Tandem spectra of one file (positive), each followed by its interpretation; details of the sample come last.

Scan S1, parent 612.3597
81.0701 5 C6H9+
87.0441 4 C4H7O2+
89.0599 33 C4H9O2+
99.0442 100 C5H7O2+
99.0805 7 C6H11O+
133.0861 11 C6H13O3+
143.0704 6 C7H11O3+
177.1124 11 C8H17O4+
231.1226 5 C11H19O5+
347.2068 9 C17H31O7+
401.2177 12
Call: Ion C28H54NO13+, likely [M+NH4]+ of C28H50O13; structure open. Likely class: Carboxylic acids and derivatives. Estimated probability 0.97. Retention 8.3 min.

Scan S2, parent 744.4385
89.0599 20 C4H9O2+
99.0442 100 C5H7O2+
133.0861 16 C6H13O3+
143.0705 5 C7H11O3+
Call: Ion C34H66NO16+, likely [M+NH4]+ of C34H62O16; structure open. Estimated probability 0.99. Retention 8.4 min.

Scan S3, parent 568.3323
81.0702 4 C6H9+
89.0599 25 C4H9O2+
99.0442 100 C5H7O2+
99.0805 5 C6H11O+
133.0861 25 C6H13O3+
143.0706 4 C7H11O3+
313.1648 13
391.2345 4 C19H35O8+
Call: Ion C26H50NO12+, likely [M+NH4]+ of C26H46O12; structure open. Estimated probability 0.95. Retention 8.4 min.

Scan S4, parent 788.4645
87.0442 4 C4H7O2+
89.0599 22 C4H9O2+
99.0442 100 C5H7O2+
99.0805 4 C6H11O+
133.0861 13 C6H13O3+
143.0705 5 C7H11O3+
Call: Ion C36H70NO17+, likely [M+NH4]+ of C36H66O17; structure open. Estimated probability 0.95. Retention 8.4 min.

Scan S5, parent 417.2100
81.0700 9 C6H9+
89.0599 17 C4H9O2+
99.0442 69 C5H7O2+
115.0755 100 C6H11O2+
119.0857 13 C9H11+
129.0184 81 C5H5O4+
133.0860 11 C6H13O3+
139.0027 39
157.0135 90 C6H5O5+
183.0656 12 C9H11O4+
185.0813 30 C9H13O4+
193.1420 9
211.0595 12 C10H11O5+
213.0751 12 C10H13O5+
225.1963 9
226.2000 9
285.1334 15 C14H21O6+
357.1912 23 C18H29O7+
Call: The ion is C20H33O9+. Estimated probability 0.91. Retention 8.4 min.

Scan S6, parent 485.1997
195.0630 16 C8H12NaO4+
209.0787 18 C9H14NaO4+
213.0736 15 C8H14NaO5+
281.0995 9 C12H18NaO6+
295.1152 40 C13H20NaO6+
299.1100 27 C12H20NaO7+
381.1525 21 C17H26NaO8+
385.1472 9 C16H26NaO9+
485.2000 100 precursor
Call: Ion C21H34NaO11+, likely [M+Na]+ of C21H34O11; structure open. Likely class: Carboxylic acids and derivatives. Estimated probability 1.00. Retention 8.5 min.
Possible structures for C21H34O11 [M+Na]+ (probability): COC(=O)CC(C)OC(=O)CC(C)OC(=O)CC(C)OC(=O)CC(C)OC(=O)CC(C)O (in silico) (23%) | other (77%)

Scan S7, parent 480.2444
87.0442 43 C4H7O2+
101.0598 21 C5H9O2+
119.0704 22 C5H11O3+
155.0705 100 C8H11O3+
173.0811 30 C8H13O4+
187.0968 7 C9H15O4+
205.1074 21 C9H17O5+
241.1072 10 C12H17O5+
259.1177 26 C12H19O6+
291.1438 19 C13H23O7+
Call: Ion C21H38NO11+, likely [M+NH4]+ of C21H34O11; structure open. Estimated probability 0.99. Retention 8.5 min.
Possible structures for C21H34O11 [M+NH4]+ (probability): COC(=O)CC(C)OC(=O)CC(C)OC(=O)CC(C)OC(=O)CC(C)OC(=O)CC(C)O (in silico) (18%) | other (82%)

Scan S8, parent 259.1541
129.0183 100 C5H5O4+
185.0811 10 C9H13O4+
Call: Ion C13H23O5+, likely [M+H]+ of C13H22O5; structure open. Likely class: Keto acids and derivatives. Estimated probability 0.96. Retention 8.5 min.
Possible structures for C13H22O5 [M+H]+ (probability): bis(2-methylpropyl) 3-oxopentanedioate, CC(C)COC(=O)CC(=O)CC(=O)OCC(C)C (13%) | dibutyl 3-oxopentanedioate, CCCCOC(=O)CC(=O)CC(=O)OCCCC (8%) | dibutyl 2-acetylpropanedioate, CCCCOC(=O)C(C(C)=O)C(=O)OCCCC (6%) | bis(2-methylpropyl) 2-acetylpropanedioate, CC(=O)C(C(=O)OCC(C)C)C(=O)OCC(C)C (5%) | other (68%)

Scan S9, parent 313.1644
107.0859 20 C8H11+
111.0442 64 C6H7O2+
133.1015 25 C10H13+
147.1170 25 C11H15+
155.0341 59 C7H7O4+
157.0137 38 C6H5O5+
157.0500 50 C7H9O4+
157.1012 22 C12H13+
161.0963 20 C11H13O+
175.1120 34 C12H15O+
183.0291 100 C8H7O5+
201.0402 36 C8H9O6+
203.1069 50 C13H15O2+
221.1161 30
231.1022 21 C14H15O3+
235.1314 36
257.1017 22 C12H17O6+
263.1281 24 C15H19O4+
Call: Tentative composition C16H25O6+. Estimated probability 0.84. Retention 8.6 min.

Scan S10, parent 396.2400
121.1013 14 C9H13+
159.1170 16 C12H15+
201.1279 9 C14H17O+
205.1229 9 C13H17O2+
221.1540 20 C14H21O2+
229.1230 12
245.1539 11 C16H21O2+
247.1330 12 C15H19O3+
269.1532 8 C18H21O2+
287.1638 9 C18H23O3+
301.1423 8
301.1786 10
305.1738 9 C18H25O4+
329.1739 13 C20H25O4+
347.1497 10
347.1861 100 C20H27O5+
361.2003 12 C21H29O5+
379.1724 17
Call: Ion C21H34NO6+, likely [M+NH4]+ of C21H30O6; structure open. Estimated probability 0.97. Retention 8.6 min.

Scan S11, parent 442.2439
167.0702 44 C9H11O3+
255.1388 44
259.1338 39
273.1473 40
287.1642 39
297.1479 46 C19H21O3+
301.1425 40
315.1590 76 C19H23O4+
329.1747 53 C20H25O4+
333.1321 39
333.1696 50 C19H25O5+
343.1545 58 C20H23O5+
347.1487 41 C19H23O6+
347.1856 63 C20H27O5+
361.1648 55 C20H25O6+
375.1818 100 C21H27O6+
393.1963 99
407.2108 66
Call: Ion C22H36NO8+, likely [M+NH4]+ of C22H32O8; structure open. Estimated probability 0.96. Retention 8.7 min.

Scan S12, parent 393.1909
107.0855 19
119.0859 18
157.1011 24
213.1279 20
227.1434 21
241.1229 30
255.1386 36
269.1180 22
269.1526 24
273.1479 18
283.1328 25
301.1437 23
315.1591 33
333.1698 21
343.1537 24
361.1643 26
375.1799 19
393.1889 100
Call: No annotation. Retention 8.8 min.

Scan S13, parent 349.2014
107.0857 44 C8H11+
119.0859 39 C9H11+
157.1010 40 C12H13+
171.1168 41 C13H15+
187.1122 44 C13H15O+
197.1326 42 C15H17+
211.1117 41
211.1484 42 C16H19+
215.1076 39 C14H15O2+
219.1016 49 C13H15O3+
229.1227 58 C15H17O2+
257.1540 82 C17H21O2+
271.1693 60 C18H23O2+
299.1642 42 C19H23O3+
313.1797 49 C20H25O3+
317.1741 53 C19H25O4+
331.1907 75 C20H27O4+
349.2009 100 precursor
Call: The ion is C20H29O5+. Estimated probability 1.00. Retention 8.9 min.

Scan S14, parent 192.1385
100.0758 6 C5H10NO+
119.0493 100 C8H7O+
121.0047 19
130.0101 28
151.0284 6
192.1384 76 precursor
Call: The ion is C12H18NO+. Likely class: Benzene and substituted derivatives. Estimated probability 1.00. Retention 8.9 min.

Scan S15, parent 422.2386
83.0494 100 C5H7O+
87.0442 20 C4H7O2+
101.0598 61 C5H9O2+
115.0755 62 C6H11O2+
119.0705 8 C5H11O3+
133.0861 6 C6H13O3+
155.0703 9 C8H11O3+
169.0861 25 C9H13O3+
173.0811 6 C8H13O4+
183.1017 8 C10H15O3+
187.0968 11 C9H15O4+
201.1121 8 C10H17O4+
215.1275 7 C11H19O4+
219.1232 6 C10H19O5+
233.1380 5 C11H21O5+
319.1739 5
345.2078 5
387.2117 5
Call: Ion C19H36NO9+, likely [M+NH4]+ of C19H32O9; structure open. Estimated probability 0.93. Retention 8.9 min.

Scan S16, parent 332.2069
114.0551 11 C5H8NO2+
129.0183 6 C5H5O4+
156.0656 100 C7H10NO3+
184.0606 6
230.1390 15 C11H20NO4+
Call: Ion C16H30NO6+, likely [M+H]+ of C16H29NO6; structure open. Estimated probability 0.98. Retention 9.0 min.

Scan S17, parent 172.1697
85.1013 1 C6H13+
88.0758 20 C4H10NO+
100.0758 1 C5H10NO+
102.0914 11 C5H12NO+
116.1071 3 C6H14NO+
172.1698 100 precursor
Call: Ion C10H22NO+, likely [M+H]+ of C10H21NO; structure open. Estimated probability 1.00. Retention 9.0 min.
Possible structures for C10H21NO [M+H]+ (probability): Decanamide, CCCCCCCCCC(N)=O (20%) | other (80%)

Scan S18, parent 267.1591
119.0856 5 C9H11+
121.1013 9 C9H13+
133.1013 4 C10H13+
139.0754 4 C8H11O2+
147.1169 7 C11H15+
149.0963 4 C10H13O+
161.1327 13 C12H17+
175.1120 5 C12H15O+
189.1276 25 C13H17O+
207.1382 56 C13H19O2+
217.1226 10 C14H17O2+
235.1332 100 C14H19O3+
249.1482 5 C15H21O3+
253.1438 7
267.1590 23 precursor
Call: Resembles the [M+H]+ spectrum of Methyl jasmonate (CCC=CCC1C(=O)CCC1CC(=O)OC, m/z 225.1485); the precursor differs by +C2H2O. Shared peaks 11, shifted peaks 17. Formula C15H22O4, [M+H]+. The link is tentative. Retention 9.0 min.

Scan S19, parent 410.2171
119.0857 87 C9H11+
137.0600 44 C8H9O2+
171.1170 50 C13H15+
179.1070 100 C11H15O2+
197.0807 80 C10H13O4+
199.1120 50 C14H15O+
255.1382 44
259.1331 47 C16H19O3+
277.1439 87 C16H21O4+
315.1588 91 C19H23O4+
333.1698 79 C19H25O5+
343.1539 46 C20H23O5+
343.1913 48
347.1852 51 C20H27O5+
361.1646 80 C20H25O6+
365.1971 46 C20H29O6+
375.1799 57 C21H27O6+
393.1905 81 C21H29O7+
Call: Ion C21H32NO7+, likely [M+NH4]+ of C21H28O7; structure open. Estimated probability 0.97. Retention 9.1 min.

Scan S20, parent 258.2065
81.0701 9 C6H9+
83.0857 7 C6H11+
95.0856 8 C7H11+
97.1012 5 C7H13+
107.0856 7 C8H11+
121.1012 6 C9H13+
163.1483 22 C12H19+
173.1326 8 C13H17+
180.1748 24 C12H22N+
181.1587 10 C12H21O+
198.1854 4 C12H24NO+
208.1696 6 C13H22NO+
226.1804 100 C13H24NO2+
Call: The ion is C14H28NO3+. Likely class: Fatty Acyls. Estimated probability 1.00. Retention 9.1 min.

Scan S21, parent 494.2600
83.0494 98 C5H7O+
87.0442 46 C4H7O2+
101.0599 54 C5H9O2+
115.0755 19 C6H11O2+
119.0703 19 C5H11O3+
155.0705 100 C8H11O3+
169.0862 41 C9H13O3+
173.0812 27 C8H13O4+
187.0968 20 C9H15O4+
205.1070 15 C9H17O5+
219.1233 8 C10H19O5+
255.1226 8 C13H19O5+
259.1169 10 C12H19O6+
273.1331 13 C13H21O6+
291.1442 11 C13H23O7+
305.1590 9 C14H25O7+
427.2143 5
447.3465 8
Call: Ion C22H40NO11+, likely [M+NH4]+ of C22H36O11; structure open. Likely class: Carboxylic acids and derivatives. Estimated probability 0.99. Retention 9.2 min.

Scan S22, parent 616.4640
81.0699 5 C6H9+
89.0599 8 C4H9O2+
97.0648 5 C6H9O+
99.0807 11 C6H11O+
115.0755 20 C6H11O2+
117.0911 100 C6H13O2+
131.0707 5 C6H11O3+
157.1227 5 C9H17O2+
175.1331 36 C9H19O3+
233.1741 14 C12H25O4+
447.3469 10
Call: [M+NH4]+ of C30H62O11: PPG (10), CC(O)COC(C)COC(C)COC(C)COC(C)COC(C)COC(C)COC(C)COC(C)COC(C)CO, or an isomer much like it. Likely class: Organooxygen compounds. Estimated probability 0.91. Retention 9.2 min.
Possible structures for C30H62O11 [M+NH4]+ (probability): PPG (10), CC(O)COC(C)COC(C)COC(C)COC(C)COC(C)COC(C)COC(C)COC(C)COC(C)CO (46%) | CC(O)COC(C)COC(C)COC(C)COC(C)COCC(C)OCC(C)OCC(C)OCC(C)OCC(C)O (10%) | other (44%)

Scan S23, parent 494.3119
84.0446 15 C4H6NO+
101.0599 4 C5H9O2+
116.0707 28 C5H10NO2+
124.0759 5 C7H10NO+
142.0864 4 C7H12NO2+
143.0705 4 C7H11O3+
156.1023 9 C8H14NO2+
248.1649 14 C15H22NO2+
444.2753 5 C26H38NO5+
476.3014 87 C27H42NO6+
494.3118 100 precursor
Call: The ion is C27H44NO7+. Estimated probability 1.00. Retention 9.3 min.

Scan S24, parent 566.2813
87.0442 26 C4H7O2+
101.0599 12 C5H9O2+
119.0704 10 C5H11O3+
155.0704 100 C8H11O3+
173.0811 20 C8H13O4+
187.0966 5 C9H15O4+
205.1073 10 C9H17O5+
241.1071 11 C12H17O5+
259.1176 20 C12H19O6+
291.1439 11 C13H23O7+
345.1547 6 C16H25O8+
377.1809 6 C17H29O9+
Call: Ion C25H44NO13+, likely [M+NH4]+ of C25H40O13; structure open. Likely class: Carboxylic acids and derivatives. Estimated probability 0.99. Retention 9.3 min.
Possible structures for C25H40O13 [M+NH4]+ (probability): COC(=O)CC(C)OC(=O)CC(C)OC(=O)CC(C)OC(=O)CC(C)OC(=O)CC(C)OC(=O)CC(C)O (in silico) (16%) | other (84%)

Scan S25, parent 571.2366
89.0597 4 C4H9O2+
93.0696 2 C7H9+
112.0755 2
119.0853 1 C9H11+
133.0857 3 C6H13O3+
133.1011 1 C10H13+
195.0630 17 C8H12NaO4+
209.0789 11 C9H14NaO4+
213.0738 10 C8H14NaO5+
281.0993 16 C12H18NaO6+
295.1149 25 C13H20NaO6+
299.1101 13 C12H20NaO7+
367.1357 4 C16H24NaO8+
381.1518 19 C17H26NaO8+
385.1472 14 C16H26NaO9+
467.1893 13 C21H32NaO10+
471.1820 5
571.2348 100 precursor
Call: Ion C25H40NaO13+, likely [M+Na]+ of C25H40O13; structure open. Likely class: Carboxylic acids and derivatives. Estimated probability 0.99. Retention 9.3 min.
Possible structures for C25H40O13 [M+Na]+ (probability): CCC(O)C(=O)OC(CC)C(=O)OC(CC)C(=O)OC(CC)C(=O)OC(CC)C(=O)OC(CC)C(=O)OC (7%) | COC(=O)CC(C)OC(=O)CC(C)OC(=O)CC(C)OC(=O)CC(C)OC(=O)CC(C)OC(=O)CC(C)O (in silico) (6%) | other (87%)

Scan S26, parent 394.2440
129.0182 100 C5H5O4+
139.0026 5
157.0133 14 C6H5O5+
183.0653 4 C9H11O4+
185.0809 77 C9H13O4+
259.1540 13 C13H23O5+
341.1963 10 C18H29O6+
359.2072 7 C18H31O7+
Call: Ion C18H36NO8+, likely [M+NH4]+ of C18H32O8; structure open. Likely class: Carboxylic acids and derivatives. Estimated probability 1.00. Retention 9.4 min.

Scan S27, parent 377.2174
129.0183 100 C5H5O4+
139.0027 6
157.0134 14 C6H5O5+
185.0811 58 C9H13O4+
341.1969 5 C18H29O6+
Call: Ion C18H33O8+, likely [M+H]+ of C18H32O8; structure open. Likely class: Carboxylic acids and derivatives. Estimated probability 1.00. Retention 9.4 min.

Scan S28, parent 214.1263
102.0009 100 C3H4NOS+
141.0006 8
214.1261 51 precursor
Call: [M+H]+ of C11H19NOS: Octhilinone, CCCCCCCCn1sccc1=O. Estimated probability 0.93. Retention 9.4 min.
Possible structures for C11H19NOS [M+H]+ (probability): Octhilinone, CCCCCCCCn1sccc1=O (93%) | 2-octoxy-1,3-thiazole, CCCCCCCCOc1nccs1 (3%) | other (4%)

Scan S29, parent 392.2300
83.0493 8 C5H7O+
97.0649 6 C6H9O+
111.0441 51 C6H7O2+
115.0754 26 C6H11O2+
129.0547 21 C6H9O3+
143.0704 45 C7H11O3+
161.0810 46 C7H13O4+
183.1016 10 C10H15O3+
215.1281 100 C11H19O4+
361.1879 5
Call: Ion C18H34NO8+, likely [M+NH4]+ of C18H30O8; structure open. Estimated probability 0.99. Retention 9.5 min.
Possible structures for C18H30O8 [M+NH4]+ (probability): COC(=O)CCCCC(=O)OCCCCOC(=O)CCCCC(=O)OC (31%) | other (69%)

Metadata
Study organism: Coral reef
Setting: coral reef, Mo'orea (mesocosm incubation)
Material: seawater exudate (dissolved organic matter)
Dataset: IIN - Coral Reef Metabolites Moorea
Keywords: GNPS, iin, coral reef, Moorea
